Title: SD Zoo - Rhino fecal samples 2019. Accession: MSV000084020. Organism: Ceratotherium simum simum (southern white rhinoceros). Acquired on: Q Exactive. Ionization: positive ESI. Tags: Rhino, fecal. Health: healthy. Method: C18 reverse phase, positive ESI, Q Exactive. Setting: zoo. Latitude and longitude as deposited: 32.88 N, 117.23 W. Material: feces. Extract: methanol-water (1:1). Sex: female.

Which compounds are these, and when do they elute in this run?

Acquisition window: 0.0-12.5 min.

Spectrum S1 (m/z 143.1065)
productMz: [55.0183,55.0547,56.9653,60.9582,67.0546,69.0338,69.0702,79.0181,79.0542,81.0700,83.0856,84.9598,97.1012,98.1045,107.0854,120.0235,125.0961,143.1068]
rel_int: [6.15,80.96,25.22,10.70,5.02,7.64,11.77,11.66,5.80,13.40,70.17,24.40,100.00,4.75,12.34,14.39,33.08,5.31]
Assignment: Ion C8H15O2+, likely [M+H]+ of C8H14O2; structure open. Elutes at 3.2 min.
Ranked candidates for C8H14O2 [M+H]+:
- CCCC1CCCC(=O)O1 11%
- something else 89%
Annotated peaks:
- 55.0183 C3H3O+ loss of C5H12O
- 55.0547 C4H7+ loss of C4H8O2
- 67.0546 C5H7+ loss of C3H8O2
- 69.0338 C4H5O+ loss of C4H10O
- 69.0702 C5H9+ loss of C3H6O2
- 79.0542 C6H7+ loss of C2H8O2
- 81.0700 C6H9+ loss of C2H6O2
- 83.0856 C6H11+ loss of C2H4O2
- 97.1012 C7H13+ loss of CH2O2
- 107.0854 C8H11+ loss of 2 H2O
- 125.0961 C8H13O+ loss of H2O
- 143.1068 precursor

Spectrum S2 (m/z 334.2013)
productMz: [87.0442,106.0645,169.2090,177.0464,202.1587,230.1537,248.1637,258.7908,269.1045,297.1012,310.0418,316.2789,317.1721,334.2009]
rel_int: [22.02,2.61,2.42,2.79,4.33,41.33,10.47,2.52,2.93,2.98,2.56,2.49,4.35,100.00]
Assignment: Composition C19H28NO4+; not identified further. Elutes at 3.4 min.
Annotated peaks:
- 87.0442 C4H7O2+
- 106.0645 C7H8N+
- 202.1587 C14H20N+
- 230.1537 C15H20NO+
- 248.1637 C15H22NO2+ loss of C4H6O2
- 334.2009 precursor

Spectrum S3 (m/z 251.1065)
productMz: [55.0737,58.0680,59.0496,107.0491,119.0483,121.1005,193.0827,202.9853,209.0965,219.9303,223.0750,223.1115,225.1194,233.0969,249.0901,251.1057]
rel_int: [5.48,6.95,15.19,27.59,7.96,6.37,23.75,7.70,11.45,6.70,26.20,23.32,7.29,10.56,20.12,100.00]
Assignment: Composition C17H15O2+; not identified further. Elutes at 2.9 min.
Annotated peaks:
- 59.0496 C3H7O+
- 107.0491 C7H7O+
- 119.0483 C8H7O+
- 209.0965 C15H13O+ loss of C2H2O
- 223.0750 C15H11O2+ loss of C2H4
- 223.1115 C16H15O+ loss of CO
- 233.0969 C17H13O+ loss of H2O
- 251.1057 precursor

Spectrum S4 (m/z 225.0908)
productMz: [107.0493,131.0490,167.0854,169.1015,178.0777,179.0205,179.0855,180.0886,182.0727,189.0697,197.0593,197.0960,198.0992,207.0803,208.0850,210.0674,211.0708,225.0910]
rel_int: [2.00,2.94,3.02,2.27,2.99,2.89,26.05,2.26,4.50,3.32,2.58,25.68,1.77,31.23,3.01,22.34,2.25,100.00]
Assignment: Composition C15H13O2+; not identified further. Elutes at 3.2 min.
Annotated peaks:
- 107.0493 C7H7O+
- 131.0490 C9H7O+ loss of C6H6O
- 167.0854 C13H11+ loss of C2H2O2
- 169.1015 C13H13+ loss of C2O2
- 179.0855 C14H11+ loss of CH2O2
- 182.0727 C13H10O+•
- 189.0697 C15H9+ loss of 2 H2O
- 197.0593 C13H9O2+ loss of C2H4
- 197.0960 C14H13O+ loss of CO
- 207.0803 C15H11O+ loss of H2O
- 210.0674 C14H10O2+•
- 225.0910 precursor

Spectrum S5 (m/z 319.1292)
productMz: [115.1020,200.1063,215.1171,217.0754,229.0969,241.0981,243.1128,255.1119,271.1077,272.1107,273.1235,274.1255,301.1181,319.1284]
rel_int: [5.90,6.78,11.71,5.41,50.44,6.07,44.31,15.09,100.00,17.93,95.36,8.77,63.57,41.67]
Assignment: Ion C16H19N2O5+, likely [M+H]+ of C16H18N2O5; structure open. Elutes at 2.7 min.
Annotated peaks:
- 200.1063 C13H14NO+
- 215.1171 C13H15N2O+
- 217.0754 C15H9N2+
- 229.0969 C13H13N2O2+ loss of C3H6O3
- 241.0981 C14H13N2O2+ loss of C2H6O3
- 243.1128 C14H15N2O2+ loss of C2H4O3
- 255.1119 C15H15N2O2+ loss of CH2O2 + H2O
- 271.1077 C15H15N2O3+ loss of CH4O2
- 273.1235 C15H17N2O3+ loss of CH2O2
- 301.1181 C16H17N2O4+ loss of H2O
- 319.1284 precursor

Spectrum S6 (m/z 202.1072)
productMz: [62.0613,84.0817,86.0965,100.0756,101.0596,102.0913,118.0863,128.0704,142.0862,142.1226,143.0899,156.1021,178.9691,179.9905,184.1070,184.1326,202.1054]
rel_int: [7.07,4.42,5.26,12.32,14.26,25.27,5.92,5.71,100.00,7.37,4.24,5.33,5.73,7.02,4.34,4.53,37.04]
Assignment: Composition C9H16NO4+; not identified further. Elutes at 0.4 min.
Annotated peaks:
- 84.0817 C5H10N+
- 86.0965 C5H12N+
- 100.0756 C5H10NO+
- 101.0596 C5H9O2+
- 102.0913 C5H12NO+
- 118.0863 C5H12NO2+ loss of C4H4O2
- 128.0704 C6H10NO2+ loss of C3H6O2
- 142.0862 C7H12NO2+ loss of C2H4O2
- 156.1021 C8H14NO2+ loss of CH2O2
- 202.1054 precursor

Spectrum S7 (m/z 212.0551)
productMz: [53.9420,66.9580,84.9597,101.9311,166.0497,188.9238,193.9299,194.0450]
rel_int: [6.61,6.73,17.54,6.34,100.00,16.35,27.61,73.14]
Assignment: Ion C9H10NO5+, likely [M+H]+ of C9H9NO5; structure open. Elutes at 0.8 min.
Ranked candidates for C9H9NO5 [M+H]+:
- DIMBOA, COc1ccc2c(c1)OC(O)C(=O)N2O 35%
- 4-(3,5-dihydroxy-2-pyridinyl)-4-oxobutanoic acid, O=C(O)CCC(=O)c1ncc(O)cc1O 4%
- O=C(O)CNc1cc(C(=O)O)ccc1O (in silico) 3%
- something else 58%
Annotated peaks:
- 166.0497 C8H8NO3+ loss of CH2O2
- 194.0450 C9H8NO4+ loss of H2O

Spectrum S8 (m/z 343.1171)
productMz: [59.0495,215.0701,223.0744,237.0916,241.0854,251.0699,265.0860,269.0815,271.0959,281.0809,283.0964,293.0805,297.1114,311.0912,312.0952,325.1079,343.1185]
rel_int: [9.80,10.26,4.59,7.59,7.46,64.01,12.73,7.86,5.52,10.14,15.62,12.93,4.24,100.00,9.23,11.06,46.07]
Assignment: Composition C19H19O6+; not identified further. Elutes at 2.7 min.
Annotated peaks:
- 59.0495 C3H7O+
- 215.0701 C13H11O3+
- 223.0744 C15H11O2+
- 237.0916 C16H13O2+
- 241.0854 C15H13O3+
- 251.0699 C16H11O3+ loss of C3H8O3
- 265.0860 C17H13O3+ loss of C2H6O3
- 269.0815 C16H13O4+ loss of C3H6O2
- 271.0959 C16H15O4+ loss of C3H4O2
- 281.0809 C17H13O4+ loss of C2H6O2
- 283.0964 C17H15O4+ loss of C2H4O2
- 293.0805 C18H13O4+ loss of CH6O2
- 297.1114 C18H17O4+ loss of CH2O2
- 311.0912 C18H15O5+ loss of CH4O
- 325.1079 C19H17O5+ loss of H2O
- 343.1185 precursor

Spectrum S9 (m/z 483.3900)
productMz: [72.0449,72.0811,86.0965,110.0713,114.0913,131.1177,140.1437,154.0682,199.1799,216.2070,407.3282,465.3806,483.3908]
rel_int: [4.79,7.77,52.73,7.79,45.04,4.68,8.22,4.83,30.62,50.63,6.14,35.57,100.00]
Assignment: Ion C26H51N4O4+, likely [M+H]+ of C26H50N4O4; structure open. Elutes at 3.3 min.
Annotated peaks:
- 72.0449 C3H6NO+
- 72.0811 C4H10N+
- 86.0965 C5H12N+
- 110.0713 C5H8N3+
- 114.0913 C6H12NO+
- 131.1177 C6H15N2O+
- 140.1437 C9H18N+
- 199.1799 C11H23N2O+
- 216.2070 C11H26N3O+
- 465.3806 C26H49N4O3+ loss of H2O
- 483.3908 precursor

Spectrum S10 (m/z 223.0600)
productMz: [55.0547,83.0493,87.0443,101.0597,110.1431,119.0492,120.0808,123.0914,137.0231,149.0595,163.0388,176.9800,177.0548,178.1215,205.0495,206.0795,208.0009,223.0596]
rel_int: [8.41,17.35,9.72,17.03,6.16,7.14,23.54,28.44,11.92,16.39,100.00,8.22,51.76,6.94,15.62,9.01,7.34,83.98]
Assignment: Formula C11H10O5 ([M+H]+), rings plus double bonds: 7. No structure assigned. Elutes at 0.5 min.
Annotated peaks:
- 55.0547 C4H7+
- 83.0493 C5H7O+
- 87.0443 C4H7O2+
- 119.0492 C8H7O+
- 137.0231 C7H5O3+ loss of C4H6O2
- 149.0595 C9H9O2+ loss of C2H2O3
- 163.0388 C9H7O3+ loss of C2H4O2
- 177.0548 C10H9O3+ loss of CH2O2
- 205.0495 C11H9O4+ loss of H2O
- 223.0596 precursor

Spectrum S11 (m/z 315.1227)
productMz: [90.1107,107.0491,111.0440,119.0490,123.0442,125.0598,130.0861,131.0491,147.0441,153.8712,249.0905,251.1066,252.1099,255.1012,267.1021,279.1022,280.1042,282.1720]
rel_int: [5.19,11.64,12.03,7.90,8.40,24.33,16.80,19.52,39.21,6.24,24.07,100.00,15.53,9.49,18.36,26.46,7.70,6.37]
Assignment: Ion C18H19O5+, likely [M+H]+ of C18H18O5; structure open. Elutes at 2.9 min.
Annotated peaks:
- 107.0491 C7H7O+
- 111.0440 C6H7O2+
- 119.0490 C8H7O+
- 123.0442 C7H7O2+
- 125.0598 C7H9O2+
- 131.0491 C9H7O+
- 147.0441 C9H7O2+
- 249.0905 C17H13O2+ loss of CH6O3
- 251.1066 C17H15O2+ loss of CH2O2 + H2O
- 255.1012 C16H15O3+ loss of C2H4O2
- 267.1021 C17H15O3+ loss of CH4O2
- 279.1022 C18H15O3+ loss of 2 H2O

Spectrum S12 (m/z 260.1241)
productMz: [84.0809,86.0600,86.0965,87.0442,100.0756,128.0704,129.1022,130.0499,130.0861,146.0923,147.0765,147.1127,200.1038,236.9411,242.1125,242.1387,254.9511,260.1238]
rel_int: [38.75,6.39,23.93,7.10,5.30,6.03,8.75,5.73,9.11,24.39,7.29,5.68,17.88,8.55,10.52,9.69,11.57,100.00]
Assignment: Ion C10H18N3O5+, likely [M+H]+ of C10H17N3O5; structure open. Likely class: Carboxylic acids and derivatives. Elutes at 0.4 min.
Annotated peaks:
- 84.0809 C5H10N+
- 86.0600 C4H8NO+
- 86.0965 C5H12N+
- 87.0442 C4H7O2+
- 100.0756 C5H10NO+
- 128.0704 C6H10NO2+
- 129.1022 C6H13N2O+
- 130.0499 C5H8NO3+
- 130.0861 C6H12NO2+
- 146.0923 C5H12N3O2+
- 147.0765 C5H11N2O3+
- 147.1127 C6H15N2O2+
- 200.1038 C8H14N3O3+ loss of C2H4O2
- 260.1238 precursor
